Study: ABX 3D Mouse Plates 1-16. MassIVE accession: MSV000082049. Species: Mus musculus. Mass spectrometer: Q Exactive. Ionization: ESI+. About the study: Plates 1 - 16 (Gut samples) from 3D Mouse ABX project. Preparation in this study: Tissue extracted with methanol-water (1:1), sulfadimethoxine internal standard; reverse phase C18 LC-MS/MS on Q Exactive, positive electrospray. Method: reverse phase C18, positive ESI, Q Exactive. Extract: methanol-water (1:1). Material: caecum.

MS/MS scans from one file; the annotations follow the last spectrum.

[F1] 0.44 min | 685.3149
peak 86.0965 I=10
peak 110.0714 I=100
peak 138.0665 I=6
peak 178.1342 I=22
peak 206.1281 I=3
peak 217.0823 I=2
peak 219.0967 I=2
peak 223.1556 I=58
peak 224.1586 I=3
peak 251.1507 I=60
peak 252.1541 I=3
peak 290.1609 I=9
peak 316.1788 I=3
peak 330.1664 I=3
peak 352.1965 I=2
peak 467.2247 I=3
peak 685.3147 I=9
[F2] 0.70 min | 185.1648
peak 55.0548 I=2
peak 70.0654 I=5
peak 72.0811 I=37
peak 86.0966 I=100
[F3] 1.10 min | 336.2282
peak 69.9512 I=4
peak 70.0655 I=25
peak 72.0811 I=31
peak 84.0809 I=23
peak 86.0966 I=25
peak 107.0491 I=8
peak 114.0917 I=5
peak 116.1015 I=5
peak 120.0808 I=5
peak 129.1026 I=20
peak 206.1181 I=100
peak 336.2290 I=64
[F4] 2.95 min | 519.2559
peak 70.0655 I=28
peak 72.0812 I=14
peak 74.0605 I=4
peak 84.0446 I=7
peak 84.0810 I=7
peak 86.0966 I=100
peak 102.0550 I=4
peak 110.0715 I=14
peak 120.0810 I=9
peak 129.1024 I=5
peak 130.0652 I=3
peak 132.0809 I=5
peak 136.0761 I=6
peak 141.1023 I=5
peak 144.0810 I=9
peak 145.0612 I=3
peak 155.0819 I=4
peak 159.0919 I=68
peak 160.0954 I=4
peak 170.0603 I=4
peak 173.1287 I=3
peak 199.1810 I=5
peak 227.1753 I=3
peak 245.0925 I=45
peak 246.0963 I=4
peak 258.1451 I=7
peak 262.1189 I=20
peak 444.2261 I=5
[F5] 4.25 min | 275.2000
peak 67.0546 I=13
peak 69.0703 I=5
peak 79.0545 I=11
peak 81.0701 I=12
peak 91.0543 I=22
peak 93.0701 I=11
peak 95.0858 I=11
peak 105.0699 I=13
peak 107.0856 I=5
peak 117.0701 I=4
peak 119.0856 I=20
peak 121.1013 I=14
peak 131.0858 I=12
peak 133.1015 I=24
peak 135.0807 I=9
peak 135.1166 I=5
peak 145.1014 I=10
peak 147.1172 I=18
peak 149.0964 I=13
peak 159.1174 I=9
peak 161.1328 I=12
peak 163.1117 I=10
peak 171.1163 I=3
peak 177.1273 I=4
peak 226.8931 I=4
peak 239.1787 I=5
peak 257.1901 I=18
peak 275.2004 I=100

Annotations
F1 (685.3149): Likely formula C28H44N8O12 ([M+H]+, ion C28H45N8O12+). Class: Polypeptides.
Assigned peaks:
  m/z 86.0965 C5H12N+
  m/z 110.0714 C5H8N3+
  m/z 138.0665 C6H8N3O+
  m/z 178.1342 C10H16N3+
  m/z 223.1556 C11H19N4O+
  m/z 251.1507 C12H19N4O2+
  m/z 685.3147 precursor
Candidates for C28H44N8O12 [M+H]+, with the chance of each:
  0.17 CC(C)CC(NC(=O)C(N)Cc1cnc[nH]1)C(=O)NC(C(=O)NC(CC(=O)O)C(=O)NC(C)C(=O)NC(CCC(=O)O)C(=O)O)C(C)O (in silico)
  0.83 other
F2 (185.1648): Composition C10H21N2O+; not identified further. Class: Carboxylic acids and derivatives.
Assigned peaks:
  m/z 70.0654 C4H8N+
  m/z 72.0811 C4H10N+
  m/z 86.0966 C5H12N+
F3 (336.2282): Likely formula C18H29N3O3 ([M+H]+, ion C18H30N3O3+).
Assigned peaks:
  m/z 70.0655 C4H8N+
  m/z 72.0811 C4H10N+
  m/z 84.0809 C5H10N+
  m/z 86.0966 C5H12N+
  m/z 107.0491 C7H7O+
  m/z 114.0917 C6H12NO+
  m/z 120.0808 C8H10N+
  m/z 206.1181 C12H16NO2+
  m/z 336.2290 precursor
Candidates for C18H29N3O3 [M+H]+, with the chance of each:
  0.15 CC(=O)NCCCCNCCCNC(=O)CCc1ccc(O)cc1 (in silico)
  0.03 CC(=O)NCCCNCCCCNC(=O)CCc1ccc(O)cc1 (in silico)
  0.82 other
F4 (519.2559): Likely formula C24H34N6O7 ([M+H]+, ion C24H35N6O7+). Class: Polypeptides.
Assigned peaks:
  m/z 70.0655 C4H8N+
  m/z 72.0812 C4H10N+
  m/z 84.0446 C4H6NO+
  m/z 84.0810 C5H10N+
  m/z 86.0966 C5H12N+
  m/z 102.0550 C4H8NO2+
  m/z 110.0715 C5H8N3+
  m/z 120.0810 C8H10N+
  m/z 132.0809 C9H10N+
  m/z 136.0761 C8H10NO+
  m/z 141.1023 C7H13N2O+
  m/z 144.0810 C10H10N+
  m/z 159.0919 C10H11N2+
  m/z 170.0603 C11H8NO+
  m/z 199.1810 C11H23N2O+
  m/z 245.0925 C13H13N2O3+
  m/z 258.1451 C11H20N3O4+
  m/z 262.1189 C13H16N3O3+
Candidates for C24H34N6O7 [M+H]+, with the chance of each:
  0.17 CC(C)CC(NC(=O)C(CO)NC(=O)CN)C(=O)NC(Cc1c[nH]c2ccccc12)C(=O)NCC(=O)O (in silico)
  0.83 other
F5 (275.2000): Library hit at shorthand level: FA 18:4;O | C18H28O3 | [M+H-H2O]+. The places of the oxygens and of any double bond are not determined. Compound class: fatty acid.
Assigned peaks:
  m/z 67.0546 C5H7+
  m/z 69.0703 C5H9+
  m/z 79.0545 C6H7+
  m/z 81.0701 C6H9+
  m/z 91.0543 C7H7+
  m/z 93.0701 C7H9+
  m/z 95.0858 C7H11+
  m/z 105.0699 C8H9+
  m/z 107.0856 C8H11+
  m/z 117.0701 C9H9+
  m/z 119.0856 C9H11+
  m/z 121.1013 C9H13+
  m/z 131.0858 C10H11+
  m/z 133.1015 C10H13+
  m/z 135.0807 C9H11O+
  m/z 135.1166 C10H15+
  m/z 145.1014 C11H13+
  m/z 147.1172 C11H15+
  m/z 149.0964 C10H13O+
  m/z 159.1174 C12H15+
  m/z 161.1328 C12H17+
  m/z 163.1117 C11H15O+
  m/z 171.1163 C13H15+
  m/z 257.1901 C18H25O+
  m/z 275.2004 precursor
